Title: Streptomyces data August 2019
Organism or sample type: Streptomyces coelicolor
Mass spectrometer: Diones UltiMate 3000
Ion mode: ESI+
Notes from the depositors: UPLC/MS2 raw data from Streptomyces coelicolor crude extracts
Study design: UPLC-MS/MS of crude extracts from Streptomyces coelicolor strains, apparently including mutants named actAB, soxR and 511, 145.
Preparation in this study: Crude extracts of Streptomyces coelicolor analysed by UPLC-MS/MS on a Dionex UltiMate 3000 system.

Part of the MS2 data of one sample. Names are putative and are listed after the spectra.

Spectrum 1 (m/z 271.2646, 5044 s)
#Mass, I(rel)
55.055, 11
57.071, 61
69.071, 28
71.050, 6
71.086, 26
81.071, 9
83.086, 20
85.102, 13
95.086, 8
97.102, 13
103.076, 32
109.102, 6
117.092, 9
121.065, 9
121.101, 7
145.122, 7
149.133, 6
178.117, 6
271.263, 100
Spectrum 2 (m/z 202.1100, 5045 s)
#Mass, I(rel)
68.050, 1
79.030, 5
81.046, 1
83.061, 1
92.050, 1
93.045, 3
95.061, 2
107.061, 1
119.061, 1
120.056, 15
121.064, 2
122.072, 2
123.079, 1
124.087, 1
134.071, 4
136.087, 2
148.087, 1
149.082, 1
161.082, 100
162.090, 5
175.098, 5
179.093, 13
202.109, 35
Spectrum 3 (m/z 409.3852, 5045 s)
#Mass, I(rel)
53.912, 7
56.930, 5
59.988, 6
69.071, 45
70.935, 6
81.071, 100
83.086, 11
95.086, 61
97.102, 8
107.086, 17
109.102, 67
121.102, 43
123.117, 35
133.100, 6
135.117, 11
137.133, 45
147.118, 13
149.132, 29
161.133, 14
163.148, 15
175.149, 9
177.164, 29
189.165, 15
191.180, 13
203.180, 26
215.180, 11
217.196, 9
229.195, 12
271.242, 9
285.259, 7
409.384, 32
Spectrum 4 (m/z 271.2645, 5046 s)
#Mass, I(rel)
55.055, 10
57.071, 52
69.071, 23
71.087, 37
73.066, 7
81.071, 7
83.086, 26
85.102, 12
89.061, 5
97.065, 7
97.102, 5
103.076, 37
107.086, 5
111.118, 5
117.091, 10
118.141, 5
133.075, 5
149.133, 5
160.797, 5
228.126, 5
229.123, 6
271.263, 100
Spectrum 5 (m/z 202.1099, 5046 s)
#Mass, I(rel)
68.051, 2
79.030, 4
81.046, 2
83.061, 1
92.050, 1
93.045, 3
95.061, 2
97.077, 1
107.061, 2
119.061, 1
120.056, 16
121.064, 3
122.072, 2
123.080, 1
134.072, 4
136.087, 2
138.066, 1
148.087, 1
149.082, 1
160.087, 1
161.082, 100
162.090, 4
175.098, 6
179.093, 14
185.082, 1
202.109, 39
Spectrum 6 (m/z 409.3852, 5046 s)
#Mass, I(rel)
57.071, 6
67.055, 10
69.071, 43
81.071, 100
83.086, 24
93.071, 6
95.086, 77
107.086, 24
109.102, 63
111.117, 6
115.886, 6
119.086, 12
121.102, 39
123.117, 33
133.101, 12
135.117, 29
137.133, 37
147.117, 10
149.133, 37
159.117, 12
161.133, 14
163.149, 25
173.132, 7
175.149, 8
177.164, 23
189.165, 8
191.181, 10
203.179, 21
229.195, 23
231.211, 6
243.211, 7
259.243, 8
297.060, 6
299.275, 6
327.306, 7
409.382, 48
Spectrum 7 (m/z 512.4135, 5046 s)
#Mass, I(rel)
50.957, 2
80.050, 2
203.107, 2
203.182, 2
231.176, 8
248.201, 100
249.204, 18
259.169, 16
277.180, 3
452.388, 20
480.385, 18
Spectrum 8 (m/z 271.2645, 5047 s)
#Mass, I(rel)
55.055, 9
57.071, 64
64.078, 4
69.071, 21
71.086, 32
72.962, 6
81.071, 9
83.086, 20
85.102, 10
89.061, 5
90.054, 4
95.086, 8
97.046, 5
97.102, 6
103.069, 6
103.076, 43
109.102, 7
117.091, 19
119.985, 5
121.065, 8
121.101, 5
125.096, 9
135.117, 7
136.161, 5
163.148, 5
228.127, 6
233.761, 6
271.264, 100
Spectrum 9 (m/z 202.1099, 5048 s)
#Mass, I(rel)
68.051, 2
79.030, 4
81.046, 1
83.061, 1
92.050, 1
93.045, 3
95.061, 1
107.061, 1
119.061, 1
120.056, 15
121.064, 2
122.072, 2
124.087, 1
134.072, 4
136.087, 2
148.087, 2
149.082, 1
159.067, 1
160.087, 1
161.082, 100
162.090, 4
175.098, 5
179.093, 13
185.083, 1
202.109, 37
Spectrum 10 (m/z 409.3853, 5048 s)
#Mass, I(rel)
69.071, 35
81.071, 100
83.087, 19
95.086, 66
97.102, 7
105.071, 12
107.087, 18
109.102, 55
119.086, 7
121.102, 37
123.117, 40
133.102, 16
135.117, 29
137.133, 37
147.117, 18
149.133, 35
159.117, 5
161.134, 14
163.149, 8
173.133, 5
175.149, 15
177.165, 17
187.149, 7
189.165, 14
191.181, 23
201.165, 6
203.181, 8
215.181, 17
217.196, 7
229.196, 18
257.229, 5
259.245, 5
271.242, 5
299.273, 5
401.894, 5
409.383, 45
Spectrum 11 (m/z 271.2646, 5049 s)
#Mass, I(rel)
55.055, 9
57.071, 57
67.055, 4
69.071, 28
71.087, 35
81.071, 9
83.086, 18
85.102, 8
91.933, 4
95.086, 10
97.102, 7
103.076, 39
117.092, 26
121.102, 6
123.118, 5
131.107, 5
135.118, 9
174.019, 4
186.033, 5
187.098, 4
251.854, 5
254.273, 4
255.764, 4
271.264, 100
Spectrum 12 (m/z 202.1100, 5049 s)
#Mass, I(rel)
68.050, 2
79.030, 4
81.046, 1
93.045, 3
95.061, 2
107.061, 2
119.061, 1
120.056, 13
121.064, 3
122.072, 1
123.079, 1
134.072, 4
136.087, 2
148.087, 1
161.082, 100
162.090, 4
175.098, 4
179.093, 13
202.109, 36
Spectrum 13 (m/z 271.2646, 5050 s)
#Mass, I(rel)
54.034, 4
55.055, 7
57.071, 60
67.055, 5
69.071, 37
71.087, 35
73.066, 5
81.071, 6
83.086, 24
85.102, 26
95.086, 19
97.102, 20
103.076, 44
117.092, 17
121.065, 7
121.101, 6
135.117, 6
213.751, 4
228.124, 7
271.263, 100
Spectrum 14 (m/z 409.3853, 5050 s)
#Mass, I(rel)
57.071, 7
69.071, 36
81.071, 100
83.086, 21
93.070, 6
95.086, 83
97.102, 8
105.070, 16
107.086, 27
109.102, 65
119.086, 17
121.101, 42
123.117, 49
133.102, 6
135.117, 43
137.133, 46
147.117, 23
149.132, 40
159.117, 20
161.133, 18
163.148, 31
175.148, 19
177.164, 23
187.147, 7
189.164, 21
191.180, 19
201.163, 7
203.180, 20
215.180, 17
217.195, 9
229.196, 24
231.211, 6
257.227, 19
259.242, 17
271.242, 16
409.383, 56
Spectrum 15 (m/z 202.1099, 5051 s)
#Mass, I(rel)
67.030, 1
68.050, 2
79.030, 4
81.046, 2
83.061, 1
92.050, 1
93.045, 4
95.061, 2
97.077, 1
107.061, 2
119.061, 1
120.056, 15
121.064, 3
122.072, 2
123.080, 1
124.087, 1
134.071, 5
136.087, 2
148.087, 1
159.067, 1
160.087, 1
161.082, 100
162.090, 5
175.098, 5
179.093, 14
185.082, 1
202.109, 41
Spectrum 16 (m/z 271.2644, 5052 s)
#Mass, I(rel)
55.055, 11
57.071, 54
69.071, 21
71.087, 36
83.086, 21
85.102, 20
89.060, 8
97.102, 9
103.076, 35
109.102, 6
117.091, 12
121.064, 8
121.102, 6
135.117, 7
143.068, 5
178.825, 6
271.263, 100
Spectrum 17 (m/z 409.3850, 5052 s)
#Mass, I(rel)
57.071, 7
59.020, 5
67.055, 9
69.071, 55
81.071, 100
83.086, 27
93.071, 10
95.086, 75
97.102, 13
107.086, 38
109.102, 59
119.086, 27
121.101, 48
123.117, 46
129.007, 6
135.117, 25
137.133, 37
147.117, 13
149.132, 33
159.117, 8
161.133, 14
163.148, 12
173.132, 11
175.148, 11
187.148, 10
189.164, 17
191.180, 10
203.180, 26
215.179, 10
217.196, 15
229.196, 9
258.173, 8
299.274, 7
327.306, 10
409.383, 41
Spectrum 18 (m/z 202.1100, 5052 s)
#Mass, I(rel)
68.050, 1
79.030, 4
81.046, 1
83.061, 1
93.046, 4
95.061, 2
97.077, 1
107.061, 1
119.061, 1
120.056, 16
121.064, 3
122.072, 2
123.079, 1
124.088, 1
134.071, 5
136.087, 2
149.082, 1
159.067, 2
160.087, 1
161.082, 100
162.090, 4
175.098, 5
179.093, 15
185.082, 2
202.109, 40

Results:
1 (271.2646): Ion C17H35O2+, likely [M+H]+ of C17H34O2; structure open. Likely class: Fatty Acyls.
Possible structures for C17H34O2 [M+H]+ (probability): Methyl hexadecanoate, CCCCCCCCCCCCCCCC(=O)OC (0.37); none of these (0.63)
2 (202.1100): Ion formula C10H12N5+; adduct and structure open.
3 (409.3852): Ion formula C30H49+; adduct and structure open.
4 (271.2645): Ion C17H35O2+, likely [M+H]+ of C17H34O2; structure open. Likely class: Fatty Acyls.
Possible structures for C17H34O2 [M+H]+ (probability): Methyl hexadecanoate, CCCCCCCCCCCCCCCC(=O)OC (0.37); none of these (0.63)
5 (202.1099): Ion formula C10H12N5+; adduct and structure open.
6 (409.3852): Ion formula C30H49+; adduct and structure open.
7 (512.4135): No confident match or formula.
8 (271.2645): Fragment formulas: 103.076 C5H11O2+, 57.071 C4H9+. Ion C17H35O2+, likely [M+H]+ of C17H34O2; structure open. Likely class: Fatty Acyls.
Possible structures for C17H34O2 [M+H]+ (probability): Methyl hexadecanoate, CCCCCCCCCCCCCCCC(=O)OC (0.37); none of these (0.63)
9 (202.1099): Ion formula C10H12N5+; adduct and structure open.
10 (409.3853): Ion formula C30H49+; adduct and structure open.
11 (271.2646): Ion C17H35O2+, likely [M+H]+ of C17H34O2; structure open. Likely class: Fatty Acyls.
Possible structures for C17H34O2 [M+H]+ (probability): Methyl hexadecanoate, CCCCCCCCCCCCCCCC(=O)OC (0.37); none of these (0.63)
12 (202.1100): Ion formula C10H12N5+; adduct and structure open.
13 (271.2646): Ion C17H35O2+, likely [M+H]+ of C17H34O2; structure open. Likely class: Fatty Acyls.
Possible structures for C17H34O2 [M+H]+ (probability): Methyl hexadecanoate, CCCCCCCCCCCCCCCC(=O)OC (0.37); none of these (0.63)
14 (409.3853): Ion formula C30H49+; adduct and structure open.
15 (202.1099): Ion formula C10H12N5+; adduct and structure open.
16 (271.2644): Ion C17H35O2+, likely [M+H]+ of C17H34O2; structure open. Likely class: Fatty Acyls.
Possible structures for C17H34O2 [M+H]+ (probability): Methyl hexadecanoate, CCCCCCCCCCCCCCCC(=O)OC (0.37); none of these (0.63)
17 (409.3850): Ion formula C30H49+; adduct and structure open.
18 (202.1100): Ion formula C10H12N5+; adduct and structure open.
